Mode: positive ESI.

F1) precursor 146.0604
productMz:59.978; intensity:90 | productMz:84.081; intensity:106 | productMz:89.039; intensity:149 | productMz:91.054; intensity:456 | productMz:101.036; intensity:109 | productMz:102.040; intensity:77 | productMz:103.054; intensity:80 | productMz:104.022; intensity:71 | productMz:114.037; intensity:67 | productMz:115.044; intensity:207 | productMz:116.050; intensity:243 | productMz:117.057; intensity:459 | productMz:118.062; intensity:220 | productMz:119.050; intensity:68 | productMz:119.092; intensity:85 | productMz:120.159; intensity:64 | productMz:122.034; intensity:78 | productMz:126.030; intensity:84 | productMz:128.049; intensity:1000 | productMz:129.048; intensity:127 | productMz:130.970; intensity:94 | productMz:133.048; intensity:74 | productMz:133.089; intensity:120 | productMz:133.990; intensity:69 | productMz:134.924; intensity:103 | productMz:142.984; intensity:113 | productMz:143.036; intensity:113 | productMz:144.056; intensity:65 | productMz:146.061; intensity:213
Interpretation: Ion formula C9H8NO+; adduct and structure open. Estimated probability 1.00. Elutes at 40 s.
Assigned peaks: 89.039 C7H5+ loss of C2H3NO; 91.054 C7H7+ loss of C2HNO; 103.054 C8H7+ loss of HNCO; 116.050 C8H6N+ loss of CH2O; 128.049 C9H6N+ loss of H2O

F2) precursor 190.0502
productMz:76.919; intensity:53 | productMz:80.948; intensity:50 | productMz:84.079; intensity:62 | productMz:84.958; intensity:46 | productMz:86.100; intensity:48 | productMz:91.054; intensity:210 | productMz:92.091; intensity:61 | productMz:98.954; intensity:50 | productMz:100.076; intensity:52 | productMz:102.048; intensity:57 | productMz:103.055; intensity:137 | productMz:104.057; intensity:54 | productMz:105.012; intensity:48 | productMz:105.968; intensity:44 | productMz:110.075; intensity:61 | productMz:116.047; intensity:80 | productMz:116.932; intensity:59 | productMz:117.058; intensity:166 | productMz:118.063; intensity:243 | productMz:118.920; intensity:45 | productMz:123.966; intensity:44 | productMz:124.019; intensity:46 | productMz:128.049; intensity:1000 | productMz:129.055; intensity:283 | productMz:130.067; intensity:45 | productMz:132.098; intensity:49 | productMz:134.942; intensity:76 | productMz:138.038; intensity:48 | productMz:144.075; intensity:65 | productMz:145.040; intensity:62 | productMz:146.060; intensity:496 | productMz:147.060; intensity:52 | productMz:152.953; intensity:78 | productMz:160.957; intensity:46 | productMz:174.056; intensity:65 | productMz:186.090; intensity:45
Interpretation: Ion formula C10H8NO3+; adduct and structure open. Estimated probability 1.00. Elutes at 43 s.
Structure candidates, most likely first: 0.23 2-hydroxyquinolin-1-ium-1-carboxylic acid, O=C(O)[n+]1c(O)ccc2ccccc21 as [M+H]+; 0.13 quinolin-8-yl hydrogen carbonate, O=C(O)Oc1cccc2cccnc12 as [M+H]+; 0.10 1-oxoisoquinoline-2-carboxylic acid, O=C(O)n1ccc2ccccc2c1=O as [M+H]+; 0.07 4-oxoquinoline-1-carboxylic acid, O=C(O)n1ccc(=O)c2ccccc21 as [M+H]+; 0.47 none of these
Assigned peaks: 91.054 C7H7+ loss of C3HNO3; 103.055 C8H7+ loss of C2HNO3; 128.049 C9H6N+ loss of CH2O3; 146.060 C9H8NO+ loss of CO2

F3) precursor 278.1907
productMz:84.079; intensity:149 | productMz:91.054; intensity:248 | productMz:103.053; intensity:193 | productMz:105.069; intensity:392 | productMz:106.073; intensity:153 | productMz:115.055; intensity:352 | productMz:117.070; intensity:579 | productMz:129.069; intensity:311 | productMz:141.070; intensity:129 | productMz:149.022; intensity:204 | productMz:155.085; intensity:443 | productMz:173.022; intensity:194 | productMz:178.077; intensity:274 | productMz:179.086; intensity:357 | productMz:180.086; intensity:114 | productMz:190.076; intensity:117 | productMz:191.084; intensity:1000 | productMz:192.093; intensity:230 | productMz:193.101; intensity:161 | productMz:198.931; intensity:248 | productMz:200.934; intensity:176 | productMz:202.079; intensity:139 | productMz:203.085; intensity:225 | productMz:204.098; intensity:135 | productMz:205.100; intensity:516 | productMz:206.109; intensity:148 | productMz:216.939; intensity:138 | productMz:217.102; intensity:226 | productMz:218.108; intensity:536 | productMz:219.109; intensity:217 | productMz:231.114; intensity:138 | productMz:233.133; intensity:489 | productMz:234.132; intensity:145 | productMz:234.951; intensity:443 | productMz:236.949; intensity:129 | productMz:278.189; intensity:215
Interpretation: Ion formula C20H24N+; adduct and structure open. Class: Dibenzocycloheptenes. Estimated probability 1.00. Elutes at 143 s.
Assigned peaks: 91.054 C7H7+; 103.053 C8H7+; 105.069 C8H9+; 115.055 C9H7+; 117.070 C9H9+; 129.069 C10H9+; 141.070 C11H9+; 155.085 C12H11+; 179.086 C14H11+ loss of C6H13N; 191.084 C15H11+ loss of C5H13N; 193.101 C15H13+ loss of C5H11N; 205.100 C16H13+ loss of C4H11N; 233.133 C18H17+ loss of C2H7N; 278.189 precursor

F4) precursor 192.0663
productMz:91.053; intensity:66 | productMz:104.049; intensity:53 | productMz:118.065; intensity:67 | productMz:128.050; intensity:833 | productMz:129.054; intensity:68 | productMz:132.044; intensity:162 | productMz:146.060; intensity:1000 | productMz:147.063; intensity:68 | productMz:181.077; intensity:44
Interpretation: Level 3: C10H9NO3 | [M+H]+ | (2-oxo-2,3-dihydro-1H-indol-3-yl)acetic acid or isomer | C(C(=O)O)C1C(O)=Nc2ccccc21 Could also be 2-oxo-1,2,3,4-tetrahydroquinoline-4-carboxylic acid (O=C1CC(C(=O)O)c2ccccc2N1). Elutes at 145 s.
Assigned peaks: 91.053 C7H7+; 104.049 C7H6N+ loss of C3H4O3; 118.065 C8H8N+ loss of C2H2O3; 128.050 C9H6N+ loss of CH2O2 + H2O; 132.044 C8H6NO+ loss of C2H4O2; 146.060 C9H8NO+ loss of CH2O2

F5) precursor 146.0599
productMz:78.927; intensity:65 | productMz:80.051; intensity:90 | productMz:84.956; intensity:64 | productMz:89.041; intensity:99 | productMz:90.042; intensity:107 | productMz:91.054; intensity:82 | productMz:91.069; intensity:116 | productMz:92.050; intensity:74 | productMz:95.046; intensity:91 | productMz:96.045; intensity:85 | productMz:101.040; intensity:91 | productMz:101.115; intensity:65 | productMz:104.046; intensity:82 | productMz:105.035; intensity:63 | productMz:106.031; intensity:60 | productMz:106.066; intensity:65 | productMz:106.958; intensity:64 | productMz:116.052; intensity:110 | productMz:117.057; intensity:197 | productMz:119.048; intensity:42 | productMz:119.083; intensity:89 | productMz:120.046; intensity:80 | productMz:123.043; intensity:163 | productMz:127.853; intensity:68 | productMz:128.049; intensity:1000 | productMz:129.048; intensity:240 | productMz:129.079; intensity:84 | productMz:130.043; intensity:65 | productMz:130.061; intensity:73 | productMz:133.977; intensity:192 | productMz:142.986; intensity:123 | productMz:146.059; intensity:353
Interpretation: Ion formula C9H8NO+; adduct and structure open. Estimated probability 1.00. Elutes at 147 s.
Assigned peaks: 80.051 C5H6N+ loss of C4H2O; 91.054 C7H7+ loss of C2HNO; 92.050 C6H6N+ loss of C3H2O; 96.045 C5H6NO+ loss of C4H2; 105.035 C7H5O+ loss of C2H3N; 119.048 C8H7O+ loss of HCN; 128.049 C9H6N+ loss of H2O; 146.059 precursor

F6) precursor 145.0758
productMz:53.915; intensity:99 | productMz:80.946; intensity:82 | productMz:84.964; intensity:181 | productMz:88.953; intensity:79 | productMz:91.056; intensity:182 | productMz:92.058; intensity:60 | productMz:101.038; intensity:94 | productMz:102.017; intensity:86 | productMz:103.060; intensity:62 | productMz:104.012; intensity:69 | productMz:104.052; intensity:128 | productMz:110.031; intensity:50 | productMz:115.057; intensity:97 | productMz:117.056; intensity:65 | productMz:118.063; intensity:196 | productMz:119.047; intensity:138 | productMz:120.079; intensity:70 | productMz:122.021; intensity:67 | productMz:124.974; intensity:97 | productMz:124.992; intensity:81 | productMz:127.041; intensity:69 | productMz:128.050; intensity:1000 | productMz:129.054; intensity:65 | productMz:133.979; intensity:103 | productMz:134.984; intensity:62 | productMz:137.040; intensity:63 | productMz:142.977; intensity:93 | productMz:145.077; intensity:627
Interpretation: C9H9N2+; most likely C9H8N2 as [M+H]+. No structure assigned. Estimated probability 1.00. Elutes at 165 s.
Structure candidates for C9H8N2 [M+H]+, most likely first: 0.10 6-aminoquinoline, Nc1ccc2ncccc2c1; 0.08 3-Aminoquinoline, Nc1cnc2ccccc2c1; 0.07 1H-quinolin-6-amine, Nc1ccc2c(c1)C=C=CN2; 0.75 none of these
Assigned peaks: 101.038 C8H5+ loss of CH4N2; 128.050 C9H6N+ loss of NH3; 145.077 precursor

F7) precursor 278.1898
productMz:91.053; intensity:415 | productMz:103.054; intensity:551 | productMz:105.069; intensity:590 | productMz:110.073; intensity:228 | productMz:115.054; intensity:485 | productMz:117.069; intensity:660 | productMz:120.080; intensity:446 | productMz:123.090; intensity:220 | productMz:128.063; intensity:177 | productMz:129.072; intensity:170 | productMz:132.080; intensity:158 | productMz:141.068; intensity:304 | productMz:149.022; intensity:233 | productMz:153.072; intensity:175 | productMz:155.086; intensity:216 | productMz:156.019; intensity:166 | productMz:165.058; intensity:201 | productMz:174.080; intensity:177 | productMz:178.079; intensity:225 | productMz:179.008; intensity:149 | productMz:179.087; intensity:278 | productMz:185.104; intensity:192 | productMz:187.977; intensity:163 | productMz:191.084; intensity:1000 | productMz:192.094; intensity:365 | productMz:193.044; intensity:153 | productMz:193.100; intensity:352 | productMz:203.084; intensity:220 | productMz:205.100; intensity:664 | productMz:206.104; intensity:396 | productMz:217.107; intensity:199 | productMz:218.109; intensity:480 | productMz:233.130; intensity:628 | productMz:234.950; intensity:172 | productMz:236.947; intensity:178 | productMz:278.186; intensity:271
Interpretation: Ion formula C20H24N+; adduct and structure open. Class: Dibenzocycloheptenes. Estimated probability 1.00. Elutes at 177 s.
Assigned peaks: 91.053 C7H7+; 103.054 C8H7+; 105.069 C8H9+; 115.054 C9H7+; 117.069 C9H9+; 120.080 C8H10N+; 132.080 C9H10N+; 155.086 C12H11+; 179.087 C14H11+ loss of C6H13N; 191.084 C15H11+ loss of C5H13N; 193.100 C15H13+ loss of C5H11N; 205.100 C16H13+ loss of C4H11N

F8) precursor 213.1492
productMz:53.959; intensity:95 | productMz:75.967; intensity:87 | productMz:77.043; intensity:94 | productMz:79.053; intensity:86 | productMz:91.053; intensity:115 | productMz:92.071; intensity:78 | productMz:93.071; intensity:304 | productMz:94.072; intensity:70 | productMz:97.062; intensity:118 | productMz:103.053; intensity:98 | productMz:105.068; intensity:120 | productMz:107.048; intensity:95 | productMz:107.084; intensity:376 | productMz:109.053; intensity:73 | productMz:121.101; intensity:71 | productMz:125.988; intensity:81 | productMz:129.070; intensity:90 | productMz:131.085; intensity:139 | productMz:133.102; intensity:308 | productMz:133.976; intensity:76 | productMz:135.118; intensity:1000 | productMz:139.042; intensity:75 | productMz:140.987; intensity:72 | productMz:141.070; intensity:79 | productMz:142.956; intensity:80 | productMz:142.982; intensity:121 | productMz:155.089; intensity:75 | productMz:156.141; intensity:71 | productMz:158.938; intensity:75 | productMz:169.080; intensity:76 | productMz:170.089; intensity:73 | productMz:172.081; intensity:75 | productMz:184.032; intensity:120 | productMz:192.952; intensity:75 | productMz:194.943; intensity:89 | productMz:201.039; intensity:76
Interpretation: Ion formula C12H21O3+; adduct and structure open. Estimated probability 0.93. Elutes at 183 s.
Assigned peaks: 79.053 C6H7+; 91.053 C7H7+; 93.071 C7H9+; 103.053 C8H7+; 121.101 C9H13+ loss of C3H8O3; 129.070 C10H9+ loss of C2H12O3; 131.085 C10H11+ loss of C2H10O3; 133.102 C10H13+ loss of C2H8O3; 135.118 C10H15+ loss of C2H6O3

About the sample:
Organism: Mus musculus
Mass spectrometer: maXis
Study design: Fecal metabolomics of young male mice given human milk oligosaccharides or related oligosaccharides (2FL, 3SL, 6SL, GOS, pooled HMO) in drinking water. Feces were sampled before, during and after treatment to follow the metabolic effect over time.
Method: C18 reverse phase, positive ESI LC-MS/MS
Treatment stage: Treatment
Material: feces
Treatment: GOS in drinking water
Time: day of treatment: d2
Tags: Metabolomics
